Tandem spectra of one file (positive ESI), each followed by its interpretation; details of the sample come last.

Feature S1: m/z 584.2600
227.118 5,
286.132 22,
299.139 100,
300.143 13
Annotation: Unassigned. Retention 358 s.

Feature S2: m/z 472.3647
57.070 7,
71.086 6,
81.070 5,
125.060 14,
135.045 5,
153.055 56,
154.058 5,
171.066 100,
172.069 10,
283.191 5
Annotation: Ion C26H50NO6+, likely [M+NH4]+ of C26H46O6; structure open. Confidence 0.93. Retention 354 s.
Annotated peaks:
  57.070: C4H9+
  71.086: C5H11+
  81.070: C6H9+
  125.060: C7H9O2+
  135.045: C8H7O2+
  153.055: C8H9O3+
  171.066: C8H11O4+
  283.191: C16H27O4+

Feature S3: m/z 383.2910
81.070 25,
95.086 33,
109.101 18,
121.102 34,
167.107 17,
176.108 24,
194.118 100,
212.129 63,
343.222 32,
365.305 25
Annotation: Ion formula C21H39N2O4+; adduct and structure open. Confidence 0.98. Retention 332 s.
Annotated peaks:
  81.070: C6H9+
  95.086: C7H11+
  109.101: C8H13+
  121.102: C9H13+
  167.107: C10H15O2+
  176.108: C11H14NO+
  194.118: C11H16NO2+
  212.129: C11H18NO3+

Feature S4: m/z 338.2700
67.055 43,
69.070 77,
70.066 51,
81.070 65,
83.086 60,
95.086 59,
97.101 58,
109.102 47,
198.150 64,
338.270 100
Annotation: Ion formula C20H36NO3+; adduct and structure open. Confidence 1.00. Retention 340 s.
Annotated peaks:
  67.055: C5H7+
  69.070: C5H9+
  70.066: C4H8N+
  81.070: C6H9+
  83.086: C6H11+
  95.086: C7H11+
  97.101: C7H13+
  109.102: C8H13+
  198.150: C11H20NO2+
  338.270: C20H36NO3+ (precursor)

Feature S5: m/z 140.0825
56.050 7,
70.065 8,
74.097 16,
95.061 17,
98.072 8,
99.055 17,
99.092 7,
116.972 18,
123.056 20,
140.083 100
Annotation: Ion formula C6H10N3O+; adduct and structure open. Confidence 0.99. Retention 363 s.
Annotated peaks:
  56.050: C3H6N+ (loss of C3H4N2O)
  70.065: C4H8N+ (loss of C2H2N2O)
  95.061: C5H7N2+ (loss of CH3NO)
  98.072: C4H8N3+ (loss of C2H2O)
  99.055: C4H7N2O+ (loss of C2H3N)
  123.056: C6H7N2O+ (loss of NH3)
  140.083: C6H10N3O+ (precursor)

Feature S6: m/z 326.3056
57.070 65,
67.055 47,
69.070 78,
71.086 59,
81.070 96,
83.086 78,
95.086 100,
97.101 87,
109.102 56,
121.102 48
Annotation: Ion formula C20H40NO2+; adduct and structure open. Confidence 1.00. Retention 331 s.
Annotated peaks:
  57.070: C4H9+
  67.055: C5H7+
  69.070: C5H9+
  71.086: C5H11+
  81.070: C6H9+
  83.086: C6H11+
  95.086: C7H11+
  97.101: C7H13+
  109.102: C8H13+
  121.102: C9H13+

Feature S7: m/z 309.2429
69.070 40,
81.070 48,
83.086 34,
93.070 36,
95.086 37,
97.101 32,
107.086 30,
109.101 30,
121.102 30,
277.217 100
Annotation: Ion formula C19H33O3+; adduct and structure open. Confidence 0.99. Retention 334 s.
Annotated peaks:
  69.070: C5H9+
  81.070: C6H9+
  83.086: C6H11+
  93.070: C7H9+
  95.086: C7H11+
  97.101: C7H13+
  107.086: C8H11+
  109.101: C8H13+
  121.102: C9H13+
  277.217: C18H29O2+ (loss of CH4O)

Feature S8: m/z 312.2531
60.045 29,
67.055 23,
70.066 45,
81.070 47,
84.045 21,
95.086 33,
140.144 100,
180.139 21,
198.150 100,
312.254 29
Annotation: Ion formula probably C18H34NO3+. Confidence 0.71. Retention 338 s.
Annotated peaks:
  60.045: C2H6NO+
  67.055: C5H7+
  70.066: C4H8N+
  81.070: C6H9+
  84.045: C4H6NO+
  95.086: C7H11+
  140.144: C9H18N+
  180.139: C11H18NO+
  198.150: C11H20NO2+
  312.254: C18H34NO3+ (precursor)

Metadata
Species: Mus musculus
Mass spectrometer: Q Exactive
Study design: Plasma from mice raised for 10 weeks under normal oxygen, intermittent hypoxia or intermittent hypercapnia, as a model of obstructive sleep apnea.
Time: 10 weeks
Material: blood plasma
Data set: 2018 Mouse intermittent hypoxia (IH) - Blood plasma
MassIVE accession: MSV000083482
